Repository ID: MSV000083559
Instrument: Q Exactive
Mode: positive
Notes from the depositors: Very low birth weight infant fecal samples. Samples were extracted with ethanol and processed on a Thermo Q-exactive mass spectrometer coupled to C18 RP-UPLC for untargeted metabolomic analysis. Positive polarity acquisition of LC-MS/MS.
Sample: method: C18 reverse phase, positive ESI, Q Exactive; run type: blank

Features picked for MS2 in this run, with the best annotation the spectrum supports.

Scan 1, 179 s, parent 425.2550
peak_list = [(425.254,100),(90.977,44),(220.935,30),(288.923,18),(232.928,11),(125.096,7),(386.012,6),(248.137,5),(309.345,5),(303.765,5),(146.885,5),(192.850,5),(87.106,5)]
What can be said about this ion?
Unknown.

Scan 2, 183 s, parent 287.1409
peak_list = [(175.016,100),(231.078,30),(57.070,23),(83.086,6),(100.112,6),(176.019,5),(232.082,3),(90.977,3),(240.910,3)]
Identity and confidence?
Ion C14H24O4P+, likely [M+H]+ of C14H23O4P; structure open. Confidence 0.98.
Possible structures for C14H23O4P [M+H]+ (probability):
  0.30 (2,4-ditert-butylphenyl) dihydrogen phosphate, CC(C)(C)c1ccc(OP(=O)(O)O)c(C(C)(C)C)c1
  0.20 (3,5-ditert-butylphenyl) dihydrogen phosphate, CC(C)(C)c1cc(OP(=O)(O)O)cc(C(C)(C)C)c1
  0.50 none of these
Annotated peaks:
  m/z 57.070 C4H9+
  m/z 83.086 C6H11+
  m/z 175.016 C6H8O4P+
  m/z 231.078 C10H16O4P+ (loss of C4H8)

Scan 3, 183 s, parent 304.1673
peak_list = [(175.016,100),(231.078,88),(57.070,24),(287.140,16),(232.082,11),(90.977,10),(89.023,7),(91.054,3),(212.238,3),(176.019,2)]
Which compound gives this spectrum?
Ion C14H27NO4P+, likely [M+NH4]+ of C14H23O4P; structure open. Confidence 0.96.
Possible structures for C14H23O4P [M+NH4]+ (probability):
  0.10 dibutyl phenyl phosphate, CCCCOP(=O)(OCCCC)Oc1ccccc1
  0.09 (2,4-ditert-butylphenyl) dihydrogen phosphate, CC(C)(C)c1ccc(OP(=O)(O)O)c(C(C)(C)C)c1
  0.05 (3,5-ditert-butylphenyl) dihydrogen phosphate, CC(C)(C)c1cc(OP(=O)(O)O)cc(C(C)(C)C)c1
  0.76 none of these
Annotated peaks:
  m/z 57.070 C4H9+
  m/z 175.016 C6H8O4P+
  m/z 231.078 C10H16O4P+ (loss of C4H11N)
  m/z 287.140 C14H24O4P+ (loss of NH3)

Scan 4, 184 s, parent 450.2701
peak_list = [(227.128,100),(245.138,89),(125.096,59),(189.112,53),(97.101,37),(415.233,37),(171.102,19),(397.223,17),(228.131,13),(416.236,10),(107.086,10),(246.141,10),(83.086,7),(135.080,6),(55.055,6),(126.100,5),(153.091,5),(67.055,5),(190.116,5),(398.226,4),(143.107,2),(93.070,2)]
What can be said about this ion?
Best ion formula, uncertain: C21H40NO9+.
Annotated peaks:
  m/z 55.055 C4H7+
  m/z 67.055 C5H7+
  m/z 83.086 C6H11+
  m/z 97.101 C7H13+
  m/z 107.086 C8H11+
  m/z 125.096 C8H13O+
  m/z 135.080 C9H11O+
  m/z 153.091 C9H13O2+
  m/z 171.102 C9H15O3+
  m/z 189.112 C9H17O4+
  m/z 227.128 C12H19O4+
  m/z 245.138 C12H21O5+
  m/z 397.223 C21H33O7+ (loss of 2 H2O + NH3)
  m/z 415.233 C21H35O8+ (loss of H2O + NH3)

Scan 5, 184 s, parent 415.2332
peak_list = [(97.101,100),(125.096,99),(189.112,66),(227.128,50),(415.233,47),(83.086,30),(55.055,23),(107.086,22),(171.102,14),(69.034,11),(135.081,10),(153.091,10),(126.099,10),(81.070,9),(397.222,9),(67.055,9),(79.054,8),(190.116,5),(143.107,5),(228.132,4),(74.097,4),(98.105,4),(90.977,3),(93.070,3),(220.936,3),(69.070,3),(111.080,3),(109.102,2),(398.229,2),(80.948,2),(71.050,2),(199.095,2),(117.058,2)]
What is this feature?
Composition C21H35O8+; not identified further. Confidence 0.94.
Annotated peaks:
  m/z 55.055 C4H7+
  m/z 67.055 C5H7+
  m/z 69.034 C4H5O+
  m/z 79.054 C6H7+
  m/z 81.070 C6H9+
  m/z 83.086 C6H11+
  m/z 97.101 C7H13+
  m/z 107.086 C8H11+
  m/z 125.096 C8H13O+
  m/z 135.081 C9H11O+
  m/z 143.107 C8H15O2+
  m/z 153.091 C9H13O2+
  m/z 171.102 C9H15O3+
  m/z 189.112 C9H17O4+
  m/z 227.128 C12H19O4+
  m/z 397.222 C21H33O7+ (loss of H2O)
  m/z 415.233 precursor
